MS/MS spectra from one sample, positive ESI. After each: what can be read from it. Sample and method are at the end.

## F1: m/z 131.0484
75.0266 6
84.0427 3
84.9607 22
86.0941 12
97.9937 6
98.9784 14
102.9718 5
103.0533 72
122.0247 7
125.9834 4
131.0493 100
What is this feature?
Ion formula C9H7O+; adduct and structure open. Estimated probability 1.00. Observed at 74 s.
Ranked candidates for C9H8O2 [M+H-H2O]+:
Cinnamic acid, O=C(O)C=Cc1ccccc1, p=0.30
other, p=0.70

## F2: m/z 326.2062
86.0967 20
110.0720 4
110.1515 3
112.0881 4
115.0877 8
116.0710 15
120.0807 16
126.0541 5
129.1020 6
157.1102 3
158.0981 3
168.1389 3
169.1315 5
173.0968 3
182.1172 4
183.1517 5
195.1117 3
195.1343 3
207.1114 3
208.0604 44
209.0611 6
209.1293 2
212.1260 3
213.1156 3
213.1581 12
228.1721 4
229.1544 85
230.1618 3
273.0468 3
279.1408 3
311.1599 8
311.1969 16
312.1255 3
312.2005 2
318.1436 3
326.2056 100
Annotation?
Peaks explained: 229.1544 C11H21N2O3+, 120.0807 C8H10N+, 116.0710 C5H10NO2+, 86.0967 C5H12N+. C16H28N3O4+; most likely C16H27N3O4 as [M+H]+. No structure assigned. Class: Polypeptides. Estimated probability 0.96. Observed at 152 s.
Ranked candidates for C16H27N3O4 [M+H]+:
Pro-Pro-Ile, CCC(C)C(NC(=O)C1CCCN1C(=O)C1CCCN1)C(=O)O, p=0.16
Pro-Pro-Leu, CC(C)CC(NC(=O)C1CCCN1C(=O)C1CCCN1)C(=O)O, p=0.03
other, p=0.81

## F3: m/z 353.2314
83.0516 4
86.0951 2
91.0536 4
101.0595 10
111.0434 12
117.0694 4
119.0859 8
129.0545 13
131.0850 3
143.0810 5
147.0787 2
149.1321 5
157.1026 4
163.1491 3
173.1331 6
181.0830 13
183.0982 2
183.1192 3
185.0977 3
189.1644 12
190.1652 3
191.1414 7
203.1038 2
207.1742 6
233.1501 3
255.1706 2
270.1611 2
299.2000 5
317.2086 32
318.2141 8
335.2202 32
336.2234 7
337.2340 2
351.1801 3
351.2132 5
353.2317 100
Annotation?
Fragments: 335.2202 C20H31O4+, 317.2086 C20H29O3+, 129.0545 C6H9O3+, 111.0434 C6H7O2+. Ion formula C20H33O5+; adduct and structure open. Estimated probability 1.00. Observed at 251 s.

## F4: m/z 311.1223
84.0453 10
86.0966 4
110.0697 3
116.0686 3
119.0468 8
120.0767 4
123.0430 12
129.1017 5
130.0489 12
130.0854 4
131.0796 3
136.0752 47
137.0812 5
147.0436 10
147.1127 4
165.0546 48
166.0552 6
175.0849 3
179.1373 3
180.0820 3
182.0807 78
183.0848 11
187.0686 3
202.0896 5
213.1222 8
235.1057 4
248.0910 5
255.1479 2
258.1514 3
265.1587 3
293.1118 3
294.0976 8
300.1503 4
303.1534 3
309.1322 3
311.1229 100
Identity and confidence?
Formula C14H18N2O6, ion [M+H]+. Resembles Glutamyltyrosine (NC(CCC(O)=NC(Cc1ccc(O)cc1)C(=O)O)C(=O)O) but not peak for peak; possibly an isomer. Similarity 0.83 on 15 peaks. Observed at 103 s.

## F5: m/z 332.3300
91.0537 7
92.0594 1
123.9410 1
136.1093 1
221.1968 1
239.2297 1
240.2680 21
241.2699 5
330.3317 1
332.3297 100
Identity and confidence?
[M]+ of C23H42N: Benzyl-dimethyl-tetradecylammonium, CCCCCCCCCCCCCC[N+](C)(C)Cc1ccccc1, or an isomer much like it. Class: Benzene and substituted derivatives. Estimated probability 0.97. Observed at 484 s.
Ranked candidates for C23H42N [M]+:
Benzyl-dimethyl-tetradecylammonium, CCCCCCCCCCCCCC[N+](C)(C)Cc1ccccc1, p=0.97
other, p=0.03

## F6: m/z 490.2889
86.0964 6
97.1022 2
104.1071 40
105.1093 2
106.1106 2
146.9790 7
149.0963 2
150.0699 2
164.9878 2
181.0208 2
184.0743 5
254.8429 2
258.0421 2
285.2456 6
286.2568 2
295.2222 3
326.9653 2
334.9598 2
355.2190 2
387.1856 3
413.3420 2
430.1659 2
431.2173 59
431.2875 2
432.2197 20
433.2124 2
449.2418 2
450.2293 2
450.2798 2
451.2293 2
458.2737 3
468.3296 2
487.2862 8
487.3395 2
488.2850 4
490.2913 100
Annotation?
The precursor loses C3H9N (trimethylamine) to 431.2173. Diagnostic: 104.1071 choline. C22H46NO7P, [M+Na]+: LPC 14:0 or an isomer (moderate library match). Branching and the place of the chain on the backbone are not determined. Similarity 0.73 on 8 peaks. Observed at 402 s.

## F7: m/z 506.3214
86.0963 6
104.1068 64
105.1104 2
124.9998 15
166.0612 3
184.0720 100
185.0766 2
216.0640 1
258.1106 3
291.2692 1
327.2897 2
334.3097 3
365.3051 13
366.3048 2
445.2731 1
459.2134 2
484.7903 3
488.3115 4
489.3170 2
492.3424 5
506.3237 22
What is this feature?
Assigned ions: 184.0720 C5H15NO4P+, 124.9998 C2H6O4P+, 104.1068 C5H14NO+. Ion formula C25H49NO7P+; adduct and structure open. Estimated probability 0.99. Observed at 481 s.

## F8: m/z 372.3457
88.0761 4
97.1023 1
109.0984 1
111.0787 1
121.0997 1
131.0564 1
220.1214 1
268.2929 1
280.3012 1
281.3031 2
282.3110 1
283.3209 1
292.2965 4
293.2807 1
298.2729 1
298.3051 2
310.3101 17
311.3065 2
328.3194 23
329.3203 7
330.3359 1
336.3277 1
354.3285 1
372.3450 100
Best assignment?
Assigned ions: 328.3194 C20H42NO2+, 310.3101 C20H40NO+, 292.2965 C20H38N+, 88.0761 C4H10NO+. Ion formula C22H46NO3+; adduct and structure open. Estimated probability 0.99. Observed at 487 s.

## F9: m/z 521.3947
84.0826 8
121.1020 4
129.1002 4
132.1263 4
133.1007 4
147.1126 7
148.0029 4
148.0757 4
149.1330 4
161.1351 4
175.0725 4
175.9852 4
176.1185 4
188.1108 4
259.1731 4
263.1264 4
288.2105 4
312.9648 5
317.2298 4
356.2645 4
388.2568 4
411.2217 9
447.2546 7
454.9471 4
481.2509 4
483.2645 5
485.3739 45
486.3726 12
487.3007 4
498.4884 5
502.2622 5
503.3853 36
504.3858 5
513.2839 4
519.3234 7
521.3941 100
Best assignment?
Fragment formulas: 503.3853 C30H51N2O4+, 485.3739 C30H49N2O3+, 147.1126 C6H15N2O2+, 133.1007 C10H13+. Ion formula C30H53N2O5+; adduct and structure open. Class: Steroids and steroid derivatives. Estimated probability 0.91. Observed at 299 s.
Ranked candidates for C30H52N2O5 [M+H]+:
Lys-CDCA, CC(CCC(=O)NC(CCCCN)C(=O)O)C1CCC2C3C(O)CC4CC(O)CCC4(C)C3CCC12C, p=0.07
CC(CCC(=O)NCCCCC(N)C(=O)O)C1CCC2C3C(O)CC4CC(O)CCC4(C)C3CCC12C (in silico), p=0.04
Lys-DCA, CC(CCC(=O)NC(CCCCN)C(=O)O)C1CCC2C3CCC4CC(O)CCC4(C)C3CC(O)C12C, p=0.03
other, p=0.86

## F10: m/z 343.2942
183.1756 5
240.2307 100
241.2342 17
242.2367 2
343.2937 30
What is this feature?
Ion formula C19H39N2O3+; adduct and structure open. Class: Carboxylic acids and derivatives. Estimated probability 1.00. Observed at 337 s.

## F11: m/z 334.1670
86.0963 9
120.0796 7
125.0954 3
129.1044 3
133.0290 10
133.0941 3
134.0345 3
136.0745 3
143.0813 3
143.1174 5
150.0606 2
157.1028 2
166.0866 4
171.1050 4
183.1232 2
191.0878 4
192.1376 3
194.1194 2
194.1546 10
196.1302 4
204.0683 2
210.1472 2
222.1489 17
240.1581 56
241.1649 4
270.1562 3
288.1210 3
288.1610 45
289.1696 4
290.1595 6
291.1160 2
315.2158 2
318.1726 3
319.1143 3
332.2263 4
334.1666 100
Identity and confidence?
C15H28NO5S+; most likely C15H27NO5S as [M+H]+. No structure assigned. Class: Carboxylic acids and derivatives. Estimated probability 0.90. Observed at 174 s.
Ranked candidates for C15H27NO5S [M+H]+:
CSCCC(NC(=O)CCCCCCCCC(=O)O)C(=O)O (in silico), p=0.16
other, p=0.84

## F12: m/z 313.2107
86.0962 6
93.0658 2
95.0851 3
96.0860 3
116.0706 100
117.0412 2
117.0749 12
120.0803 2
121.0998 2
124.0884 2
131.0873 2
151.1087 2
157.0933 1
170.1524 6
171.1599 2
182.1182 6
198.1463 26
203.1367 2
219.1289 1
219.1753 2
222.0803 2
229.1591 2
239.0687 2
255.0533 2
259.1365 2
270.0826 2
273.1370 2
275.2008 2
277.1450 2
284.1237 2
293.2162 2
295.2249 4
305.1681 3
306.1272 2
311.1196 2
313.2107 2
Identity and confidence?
Fragment formulas: 182.1182 C10H16NO2+, 170.1524 C10H20NO+, 116.0706 C5H10NO2+. C16H29N2O4+; most likely C16H28N2O4 as [M+H]+. No structure assigned. Class: Carboxylic acids and derivatives. Estimated probability 0.95. Observed at 250 s.

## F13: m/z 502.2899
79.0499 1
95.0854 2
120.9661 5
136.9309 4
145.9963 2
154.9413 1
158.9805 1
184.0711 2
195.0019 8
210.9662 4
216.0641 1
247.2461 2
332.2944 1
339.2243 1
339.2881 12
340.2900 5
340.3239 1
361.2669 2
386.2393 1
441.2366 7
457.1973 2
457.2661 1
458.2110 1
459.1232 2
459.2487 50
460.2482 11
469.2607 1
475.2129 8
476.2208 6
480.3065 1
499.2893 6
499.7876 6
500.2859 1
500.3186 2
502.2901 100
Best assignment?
Fragment formulas: 459.2487 C21H41NaO7P+, 441.2366 C21H39NaO6P+, 361.2669 C21H38NaO3+, 195.0019 C3H9NaO6P+. C23H46NNaO7P+; most likely C23H46NO7P as [M+Na]+. No structure assigned. Class: Glycerophospholipids. Estimated probability 0.97. Observed at 465 s.

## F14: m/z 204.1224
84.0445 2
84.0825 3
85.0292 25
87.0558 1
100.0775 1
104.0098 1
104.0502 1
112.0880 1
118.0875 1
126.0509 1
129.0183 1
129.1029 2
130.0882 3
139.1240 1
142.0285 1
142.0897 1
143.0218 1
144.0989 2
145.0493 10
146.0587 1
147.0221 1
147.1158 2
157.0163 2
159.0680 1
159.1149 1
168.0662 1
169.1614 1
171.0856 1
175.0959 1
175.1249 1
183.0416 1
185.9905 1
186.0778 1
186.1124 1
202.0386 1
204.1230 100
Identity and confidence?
Ion formula C9H18NO4+; adduct and structure open. Estimated probability 1.00. Observed at 22 s.

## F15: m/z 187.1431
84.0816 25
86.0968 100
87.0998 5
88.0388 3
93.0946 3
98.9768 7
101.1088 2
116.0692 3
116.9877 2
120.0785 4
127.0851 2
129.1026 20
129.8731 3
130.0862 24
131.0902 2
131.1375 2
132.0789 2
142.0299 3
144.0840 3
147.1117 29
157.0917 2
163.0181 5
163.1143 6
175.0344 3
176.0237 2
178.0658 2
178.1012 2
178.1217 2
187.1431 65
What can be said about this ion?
Ion formula C9H19N2O2+; adduct and structure open. Estimated probability 0.97. Observed at 106 s.

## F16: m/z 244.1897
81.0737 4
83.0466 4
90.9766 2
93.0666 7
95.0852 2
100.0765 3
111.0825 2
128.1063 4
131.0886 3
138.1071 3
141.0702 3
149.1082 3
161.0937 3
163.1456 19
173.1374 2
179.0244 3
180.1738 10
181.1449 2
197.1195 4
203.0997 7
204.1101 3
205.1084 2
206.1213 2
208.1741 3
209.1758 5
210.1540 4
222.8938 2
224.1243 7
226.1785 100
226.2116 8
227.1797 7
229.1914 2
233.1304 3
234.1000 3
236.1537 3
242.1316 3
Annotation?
C13H26NO3+; most likely C13H25NO3 as [M+H]+. No structure assigned. Estimated probability 0.98. Observed at 284 s.
Ranked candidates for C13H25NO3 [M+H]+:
N-Undecanoylglycine, CCCCCCCCCCC(=O)NCC(=O)O, p=0.32
other, p=0.68

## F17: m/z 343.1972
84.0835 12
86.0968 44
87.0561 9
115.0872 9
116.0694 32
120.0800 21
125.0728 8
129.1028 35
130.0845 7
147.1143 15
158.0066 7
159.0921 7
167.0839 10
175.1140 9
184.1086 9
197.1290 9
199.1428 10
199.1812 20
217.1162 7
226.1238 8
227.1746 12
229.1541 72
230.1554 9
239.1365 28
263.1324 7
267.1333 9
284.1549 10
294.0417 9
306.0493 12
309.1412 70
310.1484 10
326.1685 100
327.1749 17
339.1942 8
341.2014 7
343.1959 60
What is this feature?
C15H27N4O5+; most likely C15H26N4O5 as [M+H]+. No structure assigned. Estimated probability 0.92. Observed at 143 s.

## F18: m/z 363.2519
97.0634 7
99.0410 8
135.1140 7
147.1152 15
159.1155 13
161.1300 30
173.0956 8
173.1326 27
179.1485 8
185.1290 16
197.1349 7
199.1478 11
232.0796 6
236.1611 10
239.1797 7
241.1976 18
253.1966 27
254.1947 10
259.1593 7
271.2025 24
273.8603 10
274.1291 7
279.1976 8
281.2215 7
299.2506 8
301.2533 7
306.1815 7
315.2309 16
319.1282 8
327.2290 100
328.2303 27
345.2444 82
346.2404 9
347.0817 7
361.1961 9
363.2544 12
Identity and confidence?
Ion formula C22H35O4+; adduct and structure open. Class: Steroids and steroid derivatives. Estimated probability 0.99. Observed at 268 s.

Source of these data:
Source: Mus musculus
Instrument: maXis
Preparation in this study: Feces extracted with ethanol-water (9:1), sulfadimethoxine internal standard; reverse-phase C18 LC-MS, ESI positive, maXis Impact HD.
Sample metadata: time: 6 months; health: NASH, obesity; treatment: high-fat diet; strain: C57Bl/6; antibiotics: none; material: feces; method: reverse phase C18, ESI positive, maXis Impact HD; genotype: wild type; extract: ethanol-water (9:1)
Data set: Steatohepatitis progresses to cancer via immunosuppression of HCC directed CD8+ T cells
